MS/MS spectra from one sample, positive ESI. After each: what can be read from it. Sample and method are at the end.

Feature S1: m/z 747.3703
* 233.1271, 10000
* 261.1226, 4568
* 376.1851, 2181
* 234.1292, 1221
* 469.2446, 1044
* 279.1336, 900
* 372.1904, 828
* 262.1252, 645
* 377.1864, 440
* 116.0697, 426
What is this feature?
C39H51N6O9+; most likely C39H50N6O9 as [M+H]+. No structure assigned. Confidence 0.96. Retention time: 356 s.
Annotated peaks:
  116.0697 = C5H10NO2+
  233.1271 = C13H17N2O2+
  261.1226 = C14H17N2O3+
  372.1904 = C20H26N3O4+
  376.1851 = C19H26N3O5+

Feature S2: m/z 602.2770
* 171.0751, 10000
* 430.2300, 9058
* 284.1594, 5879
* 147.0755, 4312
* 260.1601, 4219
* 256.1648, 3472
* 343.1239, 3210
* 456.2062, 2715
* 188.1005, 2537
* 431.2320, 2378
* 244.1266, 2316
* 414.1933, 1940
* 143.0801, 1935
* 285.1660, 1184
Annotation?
C24H40N7O11+; most likely C24H39N7O11 as [M+H]+. No structure assigned. Confidence 0.97. Retention time: 183 s.
Annotated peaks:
  143.0801 = C6H11N2O2+
  147.0755 = C5H11N2O3+
  171.0751 = C7H11N2O3+
  244.1266 = C8H16N6O3+•
  256.1648 = C12H22N3O3+

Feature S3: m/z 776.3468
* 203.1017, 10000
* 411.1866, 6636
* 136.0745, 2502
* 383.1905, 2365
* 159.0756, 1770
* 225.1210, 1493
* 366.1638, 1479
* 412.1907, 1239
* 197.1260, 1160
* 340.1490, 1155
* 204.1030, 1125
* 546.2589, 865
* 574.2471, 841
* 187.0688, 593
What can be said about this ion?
C35H50N7O13+; most likely C35H49N7O13 as [M+H]+. No structure assigned. Confidence 0.94. Retention time: 451 s.
Ranked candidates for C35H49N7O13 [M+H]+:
  CC(C)CC(NC(=O)C1CCC(=O)N1)C(=O)NC(CC(=O)O)C(=O)NC(C)C(=O)NC(Cc1ccc(O)cc1)C(=O)N1CCCC1C(=O)NC(CO)C(=O)O (in silico), p=0.10
  other, p=0.90
Annotated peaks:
  136.0745 = C8H10NO+
  159.0756 = C6H11N2O3+
  197.1260 = C8H15N5O+•
  203.1017 = C8H15N2O4+

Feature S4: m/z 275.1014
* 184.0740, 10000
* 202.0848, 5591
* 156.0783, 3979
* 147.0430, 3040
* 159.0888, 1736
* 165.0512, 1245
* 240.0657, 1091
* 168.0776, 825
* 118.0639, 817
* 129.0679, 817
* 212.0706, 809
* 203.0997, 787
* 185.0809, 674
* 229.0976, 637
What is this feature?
Ion C14H15N2O4+; neutral C14H14N2O4, RDBE 9; structure open. Retention time: 488 s.
Annotated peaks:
  118.0639 = C8H8N+ (C6H7NO4 lost)
  147.0430 = C9H7O2+ (C5H8N2O2 lost)
  184.0740 = C12H10NO+ (C2H5NO3 lost)
  202.0848 = C12H12NO2+ (C2H3NO2 lost)
  212.0706 = C13H10NO2+ (CH5NO2 lost)
  229.0976 = C13H13N2O2+ (CH2O2 lost)
  240.0657 = C14H10NO3+ (H2O + NH3 lost)

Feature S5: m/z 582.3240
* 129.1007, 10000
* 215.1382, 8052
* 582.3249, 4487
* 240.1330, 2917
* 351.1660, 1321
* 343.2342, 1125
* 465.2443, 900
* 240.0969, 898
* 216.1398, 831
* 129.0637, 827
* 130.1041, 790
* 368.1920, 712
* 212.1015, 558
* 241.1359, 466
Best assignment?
C26H44N7O8+; most likely C26H43N7O8 as [M+H]+. No structure assigned. Confidence 0.96. Retention time: 178 s.
Annotated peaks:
  212.1015 = C9H14N3O3+
  215.1382 = C10H19N2O3+
  240.1330 = C11H18N3O3+
  351.1660 = C16H23N4O5+
  368.1920 = C16H26N5O5+
  582.3249 = C26H44N7O8+ (precursor)

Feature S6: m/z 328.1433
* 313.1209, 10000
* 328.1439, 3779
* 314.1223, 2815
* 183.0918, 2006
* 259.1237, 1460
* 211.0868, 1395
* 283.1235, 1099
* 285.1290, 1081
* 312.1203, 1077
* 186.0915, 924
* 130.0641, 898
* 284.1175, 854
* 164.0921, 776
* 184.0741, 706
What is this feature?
C21H18N3O+; most likely C21H17N3O as [M+H]+. No structure assigned. Likely class: Indoles and derivatives. Confidence 0.92. Retention time: 375 s.
Ranked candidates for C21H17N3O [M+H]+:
  CC1(c2c[nH]c3ccccc23)C=C(O)C(c2c[nH]c3ccccc23)=N1 (in silico), p=0.08
  CC1N=C(c2c[nH]c3ccccc23)C=C1c1c(O)[nH]c2ccccc12 (in silico), p=0.04
  CC1(c2c[nH]c3ccccc23)CC(c2c[nH]c3ccccc23)=NC1=O (in silico), p=0.04
  other, p=0.84
Annotated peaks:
  130.0641 = C9H8N+ (C12H10N2O lost)
  183.0918 = C12H11N2+ (C9H7NO lost)
  184.0741 = C12H10NO+ (C9H8N2 lost)
  186.0915 = C12H12NO+ (C9H6N2 lost)
  211.0868 = C13H11N2O+ (C8H7N lost)
  259.1237 = C18H15N2+ (C3H3NO lost)
  283.1235 = C20H15N2+ (CH3NO lost)
  284.1175 = C19H14N3+ (C2H4O lost)
  313.1209 = C20H15N3O+•
  328.1439 = C21H18N3O+ (precursor)

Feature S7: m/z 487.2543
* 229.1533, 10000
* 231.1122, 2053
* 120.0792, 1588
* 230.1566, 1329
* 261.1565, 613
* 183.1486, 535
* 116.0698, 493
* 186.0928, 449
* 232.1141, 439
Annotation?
The ion is C25H35N4O6+. Confidence 0.92. Retention time: 355 s.
Annotated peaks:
  116.0698 = C5H10NO2+
  183.1486 = C10H19N2O+
  229.1533 = C11H21N2O3+
  231.1122 = C13H15N2O2+

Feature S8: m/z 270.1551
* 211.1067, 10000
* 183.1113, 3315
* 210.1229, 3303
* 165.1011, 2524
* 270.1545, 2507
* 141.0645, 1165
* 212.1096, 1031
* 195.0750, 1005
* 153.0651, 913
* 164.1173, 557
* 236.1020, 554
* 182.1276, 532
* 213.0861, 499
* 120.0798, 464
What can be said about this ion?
C11H20N5O3+; most likely C11H19N5O3 as [M+H]+. No structure assigned. Confidence 0.95. Retention time: 63 s.
Ranked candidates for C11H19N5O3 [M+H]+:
  N=C(N)NCCCC1NC(=O)C2CC(O)CN2C1=O (in silico), p=0.20
  other, p=0.80
Annotated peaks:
  120.0798 = C8H10N+ (C3H10N4O3 lost)
  141.0645 = C6H9N2O2+ (C5H11N3O lost)
  153.0651 = C7H9N2O2+ (C4H11N3O lost)
  164.1173 = C9H14N3+ (C2H6N2O3 lost)
  165.1011 = C9H13N2O+ (C2H7N3O2 lost)
  182.1276 = C9H16N3O+ (C2H4N2O2 lost)
  183.1113 = C9H15N2O2+ (C2H5N3O lost)
  195.0750 = C9H11N2O3+ (C2H9N3 lost)
  210.1229 = C10H16N3O2+ (CH4N2O lost)
  211.1067 = C10H15N2O3+ (CH5N3 lost)
  270.1545 = C11H20N5O3+ (precursor)

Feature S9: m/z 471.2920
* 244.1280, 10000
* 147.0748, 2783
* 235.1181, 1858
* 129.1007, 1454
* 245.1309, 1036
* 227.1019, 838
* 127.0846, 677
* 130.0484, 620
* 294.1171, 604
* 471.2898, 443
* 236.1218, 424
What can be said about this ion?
C21H39N6O6+; most likely C21H38N6O6 as [M+H]+. No structure assigned. Confidence 0.97. Retention time: 73 s.
Ranked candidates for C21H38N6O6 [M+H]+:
  CC(C)C(NC(=O)C(N)CCCCN)C(=O)N1CCCC1C(=O)NC(CCC(N)=O)C(=O)O (in silico), p=0.17
  other, p=0.83
Annotated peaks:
  244.1280 = C10H18N3O4+
  471.2898 = C21H39N6O6+ (precursor)

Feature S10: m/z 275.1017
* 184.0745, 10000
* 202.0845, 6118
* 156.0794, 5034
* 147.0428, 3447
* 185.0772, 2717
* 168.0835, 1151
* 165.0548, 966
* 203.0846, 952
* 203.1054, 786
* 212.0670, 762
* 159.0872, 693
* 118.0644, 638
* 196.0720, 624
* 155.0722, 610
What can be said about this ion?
Ion C14H15N2O4+; neutral C14H14N2O4, RDBE 9; structure open. Retention time: 489 s.
Annotated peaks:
  118.0644 = C8H8N+ (C6H7NO4 lost)
  147.0428 = C9H7O2+ (C5H8N2O2 lost)
  156.0794 = C11H10N+ (C3H5NO4 lost)
  165.0548 = C9H9O3+ (C5H6N2O lost)
  184.0745 = C12H10NO+ (C2H5NO3 lost)
  202.0845 = C12H12NO2+ (C2H3NO2 lost)
  203.1054 = C13H15O2+ (CN2O2 lost)

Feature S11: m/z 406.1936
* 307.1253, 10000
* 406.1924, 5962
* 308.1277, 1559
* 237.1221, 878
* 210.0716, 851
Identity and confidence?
C18H29N3NaO6+; most likely C18H29N3O6 as [M+Na]+. No structure assigned. Confidence 0.97. Retention time: 383 s.
Annotated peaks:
  210.0716 = C5H12N3O6+ (C13H17Na lost)
  237.1221 = C12H17N2O3+ (C6H12NNaO3 lost)
  307.1253 = C13H20N2NaO5+ (C5H9NO lost)
  406.1924 = C18H29N3NaO6+ (precursor)

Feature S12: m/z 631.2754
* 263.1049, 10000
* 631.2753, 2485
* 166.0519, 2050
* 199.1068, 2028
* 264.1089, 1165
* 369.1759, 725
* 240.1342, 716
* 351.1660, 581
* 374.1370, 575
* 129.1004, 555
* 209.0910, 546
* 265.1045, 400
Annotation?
C26H43N6O10S+; most likely C26H42N6O10S as [M+H]+. No structure assigned. Confidence 0.93. Retention time: 110 s.
Ranked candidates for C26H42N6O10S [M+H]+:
  CS(=O)CCC(NC(=O)C1CCCN1C(=O)C(CCC(=O)O)NC(=O)C(CCCCN)NC(=O)C1CCC(=O)N1)C(=O)O (in silico), p=0.23
  other, p=0.77
Annotated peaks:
  199.1068 = C9H15N2O3+
  209.0910 = C10H13N2O3+
  240.1342 = C11H18N3O3+
  631.2753 = C26H43N6O10S+ (precursor)

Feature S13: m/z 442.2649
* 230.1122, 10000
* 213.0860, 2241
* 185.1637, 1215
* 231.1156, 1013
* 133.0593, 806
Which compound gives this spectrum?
C20H36N5O6+; most likely C20H35N5O6 as [M+H]+. No structure assigned. Confidence 1.00. Retention time: 199 s.
Ranked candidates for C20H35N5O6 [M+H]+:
  CCC(C)C(N)C(=O)NC(C(=O)N1CCCC1C(=O)NC(CC(N)=O)C(=O)O)C(C)C (in silico), p=0.10
  CC(C)CC(N)C(=O)NC(C(=O)N1CCCC1C(=O)NC(CC(N)=O)C(=O)O)C(C)C (in silico), p=0.07
  other, p=0.83
Annotated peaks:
  185.1637 = C10H21N2O+
  213.0860 = C9H13N2O4+
  230.1122 = C9H16N3O4+

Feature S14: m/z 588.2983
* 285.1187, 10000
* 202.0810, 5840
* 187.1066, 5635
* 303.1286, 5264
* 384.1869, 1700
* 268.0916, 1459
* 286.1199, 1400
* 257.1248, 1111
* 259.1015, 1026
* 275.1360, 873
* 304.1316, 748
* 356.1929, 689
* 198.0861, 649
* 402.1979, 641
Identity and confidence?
C24H42N7O10+; most likely C24H41N7O10 as [M+H]+. No structure assigned. Confidence 0.96. Retention time: 191 s.
Annotated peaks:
  187.1066 = C8H15N2O3+
  198.0861 = C8H12N3O3+
  202.0810 = C7H12N3O4+
  356.1929 = C15H26N5O5+
  402.1979 = C16H28N5O7+ (C8H14N2O3 lost)

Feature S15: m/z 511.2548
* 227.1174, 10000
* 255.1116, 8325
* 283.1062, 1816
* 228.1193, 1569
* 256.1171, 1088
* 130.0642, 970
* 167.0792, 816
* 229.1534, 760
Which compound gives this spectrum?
C27H35N4O6+; most likely C27H34N4O6 as [M+H]+. No structure assigned. Confidence 0.95. Retention time: 388 s.
Annotated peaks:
  130.0642 = C9H8N+
  227.1174 = C14H15N2O+
  229.1534 = C11H21N2O3+
  255.1116 = C15H15N2O2+
  283.1062 = C16H15N2O3+

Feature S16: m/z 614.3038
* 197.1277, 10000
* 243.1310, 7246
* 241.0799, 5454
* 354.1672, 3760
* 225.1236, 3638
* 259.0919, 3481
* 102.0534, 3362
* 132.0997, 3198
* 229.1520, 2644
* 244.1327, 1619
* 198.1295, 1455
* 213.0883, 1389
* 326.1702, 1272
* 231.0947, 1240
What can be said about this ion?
The ion is C27H44N5O11+. Confidence 0.91. Retention time: 364 s.
Annotated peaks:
  197.1277 = C10H17N2O2+
  213.0883 = C12H11N3O+•
  225.1236 = C11H17N2O3+
  231.0947 = C7H13N5O4+•
  243.1310 = C9H17N5O3+•
  259.0919 = C10H15N2O6+
  326.1702 = C15H24N3O5+
  354.1672 = C18H26O7+•

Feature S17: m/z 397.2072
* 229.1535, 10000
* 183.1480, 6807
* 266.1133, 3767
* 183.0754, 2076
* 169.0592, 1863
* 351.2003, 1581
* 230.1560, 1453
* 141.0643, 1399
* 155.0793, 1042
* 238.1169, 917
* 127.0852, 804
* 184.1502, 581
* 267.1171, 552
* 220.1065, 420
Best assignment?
C18H29N4O6+; most likely C18H28N4O6 as [M+H]+. No structure assigned. Likely class: Polypeptides. Confidence 0.94. Retention time: 289 s.
Ranked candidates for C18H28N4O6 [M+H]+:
  CCC(C)C(NC(=O)C1CCCN1C(=O)CNC(=O)C1CCC(=O)N1)C(=O)O (in silico), p=0.18
  CC(C)CC(NC(=O)C1CCCN1C(=O)CNC(=O)C1CCC(=O)N1)C(=O)O (in silico), p=0.05
  other, p=0.77
Annotated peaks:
  127.0852 = C6H11N2O+
  169.0592 = C7H9N2O3+
  183.0754 = C8H11N2O3+
  183.1480 = C10H19N2O+
  220.1065 = C11H14N3O2+ (C7H15NO4 lost)
  229.1535 = C11H21N2O3+ (C7H8N2O3 lost)
  238.1169 = C11H16N3O3+ (C7H13NO3 lost)
  266.1133 = C12H16N3O4+ (C6H13NO2 lost)
  351.2003 = C17H27N4O4+ (CH2O2 lost)

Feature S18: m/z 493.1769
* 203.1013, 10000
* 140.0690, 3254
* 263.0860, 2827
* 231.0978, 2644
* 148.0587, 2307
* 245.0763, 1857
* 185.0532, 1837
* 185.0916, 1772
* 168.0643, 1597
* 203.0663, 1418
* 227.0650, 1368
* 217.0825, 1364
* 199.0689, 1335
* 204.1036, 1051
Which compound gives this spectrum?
C18H29N4O12+; most likely C18H28N4O12 as [M+H]+. No structure assigned. Confidence 0.91. Retention time: 83 s.
Ranked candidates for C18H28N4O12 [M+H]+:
  CC(O)C(N)C(=O)NC(CCC(=O)O)C(=O)NC(CC(=O)O)C(=O)NC(CCC(=O)O)C(=O)O (in silico), p=0.12
  other, p=0.88
Annotated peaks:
  140.0690 = C5H8N4O+•
  168.0643 = C8H10NO3+
  185.0916 = C8H13N2O3+
  203.0663 = C7H11N2O5+
  203.1013 = C8H15N2O4+
  217.0825 = C8H13N2O5+
  227.0650 = C9H11N2O5+
  231.0978 = C9H15N2O5+
  245.0763 = C9H13N2O6+
  263.0860 = C9H15N2O7+

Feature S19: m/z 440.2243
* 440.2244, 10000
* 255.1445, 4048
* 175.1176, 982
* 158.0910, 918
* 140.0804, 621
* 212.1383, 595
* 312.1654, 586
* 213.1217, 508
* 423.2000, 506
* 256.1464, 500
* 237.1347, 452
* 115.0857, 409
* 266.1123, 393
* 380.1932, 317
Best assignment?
C18H30N7O6+; most likely C18H29N7O6 as [M+H]+. No structure assigned. Confidence 0.99. Retention time: 100 s.
Ranked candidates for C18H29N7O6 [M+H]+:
  N=C(N)NCCCC(NC(=O)C1CCCN1C(=O)CNC(=O)C1CCC(=O)N1)C(=O)O (in silico), p=0.16
  other, p=0.84
Annotated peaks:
  115.0857 = C5H11N2O+
  158.0910 = C6H12N3O2+
  175.1176 = C6H15N4O2+
  212.1383 = C10H18N3O2+
  213.1217 = C10H17N2O3+
  237.1347 = C11H17N4O2+
  255.1445 = C11H19N4O3+ (C7H11N3O3 lost)
  266.1123 = C12H16N3O4+ (C6H14N4O2 lost)
  312.1654 = C13H22N5O4+ (C5H8N2O2 lost)
  380.1932 = C17H26N5O5+ (CH4N2O lost)
  440.2244 = C18H30N7O6+ (precursor)

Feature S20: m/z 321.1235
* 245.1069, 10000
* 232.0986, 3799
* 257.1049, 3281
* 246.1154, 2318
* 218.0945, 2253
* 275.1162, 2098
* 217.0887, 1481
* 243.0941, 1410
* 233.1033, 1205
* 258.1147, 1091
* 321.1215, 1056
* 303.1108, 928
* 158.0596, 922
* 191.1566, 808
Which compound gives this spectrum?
C19H17N2O3+; most likely C19H16N2O3 as [M+H]+. No structure assigned. Confidence 0.98. Retention time: 445 s.
Ranked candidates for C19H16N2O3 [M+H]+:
  O=C(O)C(O)Cc1c(-c2c[nH]c3ccccc23)[nH]c2ccccc12 (in silico), p=0.15
  O=C(O)C(O)C(c1c[nH]c2ccccc12)c1c[nH]c2ccccc12 (in silico), p=0.05
  other, p=0.80
Annotated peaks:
  158.0596 = C10H8NO+ (C9H9NO2 lost)
  217.0887 = C16H11N+•
  218.0945 = C16H12N+ (C3H5NO3 lost)
  232.0986 = C16H12N2+•
  245.1069 = C17H13N2+ (C2H4O3 lost)
  246.1154 = C17H14N2+•
  257.1049 = C18H13N2+ (CH2O2 + H2O lost)
  258.1147 = C18H14N2+•
  275.1162 = C18H15N2O+ (CH2O2 lost)
  303.1108 = C19H15N2O2+ (H2O lost)
  321.1215 = C19H17N2O3+ (precursor)

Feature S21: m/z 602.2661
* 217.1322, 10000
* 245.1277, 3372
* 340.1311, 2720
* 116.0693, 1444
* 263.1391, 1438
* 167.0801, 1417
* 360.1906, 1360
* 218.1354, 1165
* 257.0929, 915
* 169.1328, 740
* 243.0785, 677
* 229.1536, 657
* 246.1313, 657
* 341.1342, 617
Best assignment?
C29H40N5O7S+; most likely C29H39N5O7S as [M+H]+. No structure assigned. Confidence 0.97. Retention time: 340 s.
Ranked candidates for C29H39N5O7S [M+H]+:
  CSCCC(NC(=O)C1CCC(=O)N1)C(=O)N1CCCC1C(=O)NC(Cc1ccccc1)C(=O)N1CCCC1C(=O)O (in silico), p=0.22
  other, p=0.78
Annotated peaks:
  116.0693 = C5H10NO2+
  167.0801 = C8H11N2O2+
  169.1328 = C9H17N2O+
  217.1322 = C13H17N2O+
  229.1536 = C11H21N2O3+
  245.1277 = C14H17N2O2+
  263.1391 = C14H19N2O3+
  340.1311 = C15H22N3O4S+

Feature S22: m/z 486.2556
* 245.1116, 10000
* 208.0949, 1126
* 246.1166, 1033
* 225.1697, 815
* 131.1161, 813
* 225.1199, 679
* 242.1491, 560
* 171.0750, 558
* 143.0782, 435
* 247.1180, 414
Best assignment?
The ion is C21H36N5O8+. Confidence 1.00. Retention time: 167 s.
Annotated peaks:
  171.0750 = C7H11N2O3+
  225.1697 = C11H21N4O+
  242.1491 = C11H20N3O3+
  245.1116 = C10H17N2O5+

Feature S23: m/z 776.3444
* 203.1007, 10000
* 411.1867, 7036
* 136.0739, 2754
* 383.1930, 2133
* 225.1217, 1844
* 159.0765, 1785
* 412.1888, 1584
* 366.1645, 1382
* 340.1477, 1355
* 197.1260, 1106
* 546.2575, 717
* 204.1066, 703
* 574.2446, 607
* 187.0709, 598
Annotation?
C35H50N7O13+; most likely C35H49N7O13 as [M+H]+. No structure assigned. Confidence 0.94. Retention time: 450 s.
Ranked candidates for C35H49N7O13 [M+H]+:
  CC(C)CC(NC(=O)C1CCC(=O)N1)C(=O)NC(CC(=O)O)C(=O)NC(C)C(=O)NC(Cc1ccc(O)cc1)C(=O)N1CCCC1C(=O)NC(CO)C(=O)O (in silico), p=0.10
  other, p=0.90
Annotated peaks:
  136.0739 = C6H8N4+•
  159.0765 = C6H11N2O3+
  197.1260 = C8H15N5O+•
  225.1217 = C11H17N2O3+

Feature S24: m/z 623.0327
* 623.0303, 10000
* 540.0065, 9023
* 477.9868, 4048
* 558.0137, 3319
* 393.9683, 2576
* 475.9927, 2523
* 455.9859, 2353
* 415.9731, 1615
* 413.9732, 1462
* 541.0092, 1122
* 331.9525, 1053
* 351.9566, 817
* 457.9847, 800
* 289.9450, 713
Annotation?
No annotation. Retention time: 484 s.

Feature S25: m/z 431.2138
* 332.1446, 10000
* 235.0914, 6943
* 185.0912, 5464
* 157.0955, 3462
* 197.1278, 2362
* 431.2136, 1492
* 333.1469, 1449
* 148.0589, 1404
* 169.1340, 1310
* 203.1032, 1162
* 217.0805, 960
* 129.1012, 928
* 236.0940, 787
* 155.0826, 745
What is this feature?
C18H31N4O8+; most likely C18H30N4O8 as [M+H]+. No structure assigned. Confidence 0.93. Retention time: 111 s.
Ranked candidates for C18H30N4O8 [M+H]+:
  CC(C)C(N)C(=O)N1CCCC1C(=O)NC(CO)C(=O)NC(CCC(=O)O)C(=O)O (in silico), p=0.19
  other, p=0.81
Annotated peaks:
  129.1012 = C6H13N2O+
  169.1340 = C9H17N2O+
  185.0912 = C8H13N2O3+
  197.1278 = C10H17N2O2+
  203.1032 = C8H15N2O4+
  217.0805 = C8H13N2O5+
  235.0914 = C8H15N2O6+ (C10H16N2O2 lost)
  332.1446 = C13H22N3O7+ (C5H9NO lost)
  431.2136 = C18H31N4O8+ (precursor)

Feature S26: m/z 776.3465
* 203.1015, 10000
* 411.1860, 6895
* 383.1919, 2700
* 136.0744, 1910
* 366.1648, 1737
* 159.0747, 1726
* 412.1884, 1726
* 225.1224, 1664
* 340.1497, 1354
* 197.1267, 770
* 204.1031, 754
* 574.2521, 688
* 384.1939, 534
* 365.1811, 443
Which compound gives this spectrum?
C35H50N7O13+; most likely C35H49N7O13 as [M+H]+. No structure assigned. Confidence 0.95. Retention time: 414 s.
Ranked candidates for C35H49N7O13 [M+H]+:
  CC(C)CC(NC(=O)C1CCC(=O)N1)C(=O)NC(CC(=O)O)C(=O)NC(C)C(=O)NC(Cc1ccc(O)cc1)C(=O)N1CCCC1C(=O)NC(CO)C(=O)O (in silico), p=0.10
  other, p=0.90
Annotated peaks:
  136.0744 = C8H10NO+
  203.1015 = C8H15N2O4+
  225.1224 = C11H17N2O3+

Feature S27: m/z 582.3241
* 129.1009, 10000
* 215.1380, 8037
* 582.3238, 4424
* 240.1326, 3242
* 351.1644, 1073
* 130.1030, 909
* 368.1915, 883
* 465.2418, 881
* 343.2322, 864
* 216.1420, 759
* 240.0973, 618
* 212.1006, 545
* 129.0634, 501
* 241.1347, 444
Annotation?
C26H44N7O8+; most likely C26H43N7O8 as [M+H]+. No structure assigned. Confidence 0.96. Retention time: 177 s.
Annotated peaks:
  215.1380 = C10H19N2O3+
  240.1326 = C11H18N3O3+
  343.2322 = C16H31N4O4+
  351.1644 = C16H23N4O5+
  368.1915 = C16H26N5O5+
  465.2418 = C21H33N6O6+ (C5H11NO2 lost)
  582.3238 = C26H44N7O8+ (precursor)

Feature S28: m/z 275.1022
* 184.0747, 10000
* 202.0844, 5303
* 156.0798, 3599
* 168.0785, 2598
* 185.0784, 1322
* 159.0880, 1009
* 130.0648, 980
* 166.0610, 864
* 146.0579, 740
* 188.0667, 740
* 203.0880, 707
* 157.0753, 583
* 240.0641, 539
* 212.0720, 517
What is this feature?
Best formula C14H14N2O4 as [M+H]+; not identified further. Retention time: 459 s.
Annotated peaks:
  130.0648 = C9H8N+ (C5H7NO4 lost)
  156.0798 = C11H10N+ (C3H5NO4 lost)
  157.0753 = C10H9N2+ (C4H6O4 lost)
  168.0785 = C9H12O3+•
  184.0747 = C12H10NO+ (C2H5NO3 lost)
  202.0844 = C12H12NO2+ (C2H3NO2 lost)
  240.0641 = C14H10NO3+ (H2O + NH3 lost)

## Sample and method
Sample origin: Staphylococcus aureus
Instrument: maXis
Method: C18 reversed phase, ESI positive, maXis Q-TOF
Setting: anaerobic culture
Treatment: monoculture
Strain: JE2
Medium: BHI liquid medium
Material: culture supernatant XAD16 extract
Dataset: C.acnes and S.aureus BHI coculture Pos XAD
